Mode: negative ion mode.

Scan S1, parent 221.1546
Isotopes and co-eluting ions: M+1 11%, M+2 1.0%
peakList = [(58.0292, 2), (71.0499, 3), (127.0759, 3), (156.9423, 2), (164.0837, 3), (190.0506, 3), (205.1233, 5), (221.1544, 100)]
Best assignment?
C14H21O2-; most likely C14H22O2 as [M-H]-. No structure assigned. Retention time: 27.9 min. Collision energy 77.
Ranked candidates for C14H22O2 [M-H]-: 2,5-Di-tert-butylhydroquinone, CC(C)(C)c1cc(O)c(C(C)(C)C)cc1O 49%; 2,6-Di-tert-butylhydroquinone, CC(C)(C)c1cc(O)cc(C(C)(C)C)c1O 27%; not listed 24%

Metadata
Study organism: Mus musculus
Instrument: Thermo Q Exactive Orbitrap
Preparation in this study: Stool homogenized in 50% acetonitrile, extracted with cold methanol containing labelled internal standards; 10 uL injected on HILIC (ZIC-pHILIC) LC-MS, Q Exactive Orbitrap, full scan with polarity switching, 85-1275 m/z; IDEOM processing.
Run details: material: Feces; chromatography: HILIC; Merck SeQuant ZIC-pHILIC (150 x 2.1mm,5um)
Title: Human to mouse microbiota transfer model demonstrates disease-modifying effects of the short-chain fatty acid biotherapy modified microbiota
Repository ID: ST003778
